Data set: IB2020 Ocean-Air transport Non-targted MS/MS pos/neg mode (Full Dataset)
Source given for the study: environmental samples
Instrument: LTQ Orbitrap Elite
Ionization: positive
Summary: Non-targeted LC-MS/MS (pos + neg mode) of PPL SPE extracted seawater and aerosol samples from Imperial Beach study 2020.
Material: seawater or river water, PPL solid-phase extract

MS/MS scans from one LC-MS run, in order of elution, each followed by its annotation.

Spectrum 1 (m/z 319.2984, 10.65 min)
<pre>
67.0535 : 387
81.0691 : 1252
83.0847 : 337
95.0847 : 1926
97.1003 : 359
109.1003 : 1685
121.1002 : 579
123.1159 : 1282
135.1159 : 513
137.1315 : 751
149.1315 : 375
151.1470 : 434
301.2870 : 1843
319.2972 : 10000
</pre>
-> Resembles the [M+H-H2O]+ spectrum of FA 18:2 (m/z 263.2369); the precursor differs by +C4H8. Ion formula C22H39O+. Reads as C4H8 more (longer chain). The link is tentative.
Peak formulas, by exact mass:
- 319.2972 C22H39O+ precursor
- 301.2870 C22H37+ (H2O lost)
- 151.1470 C11H19+
- 149.1315 C11H17+
- 137.1315 C10H17+
- 135.1159 C10H15+
- 123.1159 C9H15+
- 121.1002 C9H13+
- 109.1003 C8H13+
- 97.1003 C7H13+
- 95.0847 C7H11+
- 83.0847 C6H11+
- 81.0691 C6H9+

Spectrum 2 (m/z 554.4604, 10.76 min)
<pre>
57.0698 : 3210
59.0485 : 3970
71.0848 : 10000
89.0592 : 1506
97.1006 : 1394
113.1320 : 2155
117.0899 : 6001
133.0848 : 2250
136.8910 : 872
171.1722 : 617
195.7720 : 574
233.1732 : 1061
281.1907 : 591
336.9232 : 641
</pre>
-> Ion C29H64NO8+, likely [M+NH4]+ of C29H60O8; structure open. (p = 0.95).
Ranked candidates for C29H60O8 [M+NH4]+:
- CCCCCCCCOCC(C)OCC(C)OCC(C)OCC(C)OCC(C)OCC(C)OCC(C)O (in silico), p=0.14
- CCCCC(CC)COCC(C)OCC(C)OCC(C)OCC(C)OCC(C)OCC(C)OCC(C)O (in silico), p=0.06
- none of these, p=0.80
Peak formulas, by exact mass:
- 233.1732 C12H25O4+
- 171.1722 C11H23O+
- 117.0899 C6H13O2+
- 113.1320 C8H17+
- 97.1006 C7H13+
- 71.0848 C5H11+
- 59.0485 C3H7O+
- 57.0698 C4H9+

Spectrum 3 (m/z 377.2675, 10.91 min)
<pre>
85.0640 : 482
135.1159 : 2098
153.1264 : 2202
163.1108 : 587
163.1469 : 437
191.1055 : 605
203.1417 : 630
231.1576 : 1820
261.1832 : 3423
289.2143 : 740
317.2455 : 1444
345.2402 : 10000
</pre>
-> The ion is C23H37O4+. (p = 0.99).
Peak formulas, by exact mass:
- 345.2402 C22H33O3+ (CH4O lost)
- 317.2455 C21H33O2+ (C2H4O2 lost)
- 289.2143 C19H29O2+ (C4H8O2 lost)
- 261.1832 C17H25O2+
- 231.1576 C12H23O4+
- 203.1417 C14H19O+
- 191.1055 C12H15O2+
- 163.1469 C12H19+
- 163.1108 C11H15O+
- 153.1264 C10H17O+
- 135.1159 C10H15+
- 85.0640 C5H9O+

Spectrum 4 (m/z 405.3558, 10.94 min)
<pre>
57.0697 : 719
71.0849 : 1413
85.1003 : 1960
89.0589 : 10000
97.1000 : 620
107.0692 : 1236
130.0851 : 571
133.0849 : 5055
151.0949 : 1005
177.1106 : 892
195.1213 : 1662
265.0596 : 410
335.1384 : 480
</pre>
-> Ion C23H49O5+, likely [M+H]+ of C23H48O5; structure open. Class: Organooxygen compounds. (p = 0.97).
Ranked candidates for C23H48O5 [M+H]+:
- 2-[2-[2-(2-pentadecoxyethoxy)ethoxy]ethoxy]ethanol, CCCCCCCCCCCCCCCOCCOCCOCCOCCO, p=0.30
- CC(C)CCCC(C)CCCC(C)CCOCCOCCOCCOCCO, p=0.04
- none of these, p=0.66
Peak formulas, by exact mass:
- 195.1213 C8H19O5+
- 151.0949 C6H15O4+
- 107.0692 C4H11O3+
- 97.1000 C7H13+
- 85.1003 C6H13+
- 71.0849 C5H11+
- 57.0697 C4H9+

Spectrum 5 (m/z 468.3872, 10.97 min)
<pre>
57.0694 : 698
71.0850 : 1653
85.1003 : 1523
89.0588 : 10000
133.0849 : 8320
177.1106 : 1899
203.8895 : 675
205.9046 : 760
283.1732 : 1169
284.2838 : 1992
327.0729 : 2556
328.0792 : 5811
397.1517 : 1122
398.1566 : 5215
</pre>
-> Ion C24H54NO7+, likely [M+NH4]+ of C24H50O7; structure open. Class: Organooxygen compounds. (p = 0.95).
Ranked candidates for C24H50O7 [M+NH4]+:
- Hexaethylene glycol monododecyl ether, CCCCCCCCCCCCOCCOCCOCCOCCOCCOCCO, p=0.48
- none of these, p=0.52
Peak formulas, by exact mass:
- 283.1732 C12H27O7+
- 85.1003 C6H13+
- 71.0850 C5H11+
- 57.0694 C4H9+

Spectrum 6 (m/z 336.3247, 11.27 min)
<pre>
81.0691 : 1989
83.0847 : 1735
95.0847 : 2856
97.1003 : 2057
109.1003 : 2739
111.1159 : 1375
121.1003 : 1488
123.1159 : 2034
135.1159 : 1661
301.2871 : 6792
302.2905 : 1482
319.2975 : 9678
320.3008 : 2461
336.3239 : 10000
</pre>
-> The ion is C22H42NO+. (p = 0.98).
Peak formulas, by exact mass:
- 336.3239 C22H42NO+ precursor
- 319.2975 C22H39O+ (NH3 lost)
- 301.2871 C22H37+ (H2O + NH3 lost)
- 135.1159 C10H15+
- 123.1159 C9H15+
- 121.1003 C9H13+
- 111.1159 C8H15+
- 109.1003 C8H13+
- 97.1003 C7H13+
- 95.0847 C7H11+
- 83.0847 C6H11+
- 81.0691 C6H9+

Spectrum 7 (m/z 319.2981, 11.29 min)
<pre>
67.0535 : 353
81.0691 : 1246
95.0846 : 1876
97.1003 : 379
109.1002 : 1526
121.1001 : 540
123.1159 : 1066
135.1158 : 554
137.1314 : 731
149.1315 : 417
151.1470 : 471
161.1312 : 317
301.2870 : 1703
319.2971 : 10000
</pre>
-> The ion is C22H39O+. Class: Fatty Acyls. (p = 1.00) Possibly an in-source product of 6.
Peak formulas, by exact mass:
- 319.2971 C22H39O+ precursor
- 301.2870 C22H37+ (H2O lost)
- 161.1312 C12H17+
- 151.1470 C11H19+
- 149.1315 C11H17+
- 137.1314 C10H17+
- 135.1158 C10H15+
- 123.1159 C9H15+
- 121.1001 C9H13+
- 109.1002 C8H13+
- 97.1003 C7H13+
- 95.0846 C7H11+
- 81.0691 C6H9+
- 67.0535 C5H7+

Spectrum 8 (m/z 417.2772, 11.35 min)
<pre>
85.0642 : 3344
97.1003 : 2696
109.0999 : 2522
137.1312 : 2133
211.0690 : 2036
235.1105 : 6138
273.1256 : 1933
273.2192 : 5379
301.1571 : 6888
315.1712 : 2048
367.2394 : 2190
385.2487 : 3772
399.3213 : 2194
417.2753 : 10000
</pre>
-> Formula only (level 4): ion C29H37O2+; adduct uncertain.
Peak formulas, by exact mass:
- 417.2753 C29H37O2+ precursor
- 385.2487 C28H33O+ (CH4O lost)
- 367.2394 C28H31+ (CH6O2 lost)
- 315.1712 C23H23O+
- 301.1571 C22H21O+
- 273.2192 C19H29O+
- 273.1256 C20H17O+
- 235.1105 C17H15O+
- 137.1312 C10H17+
- 109.0999 C8H13+
- 97.1003 C7H13+
- 85.0642 C5H9O+
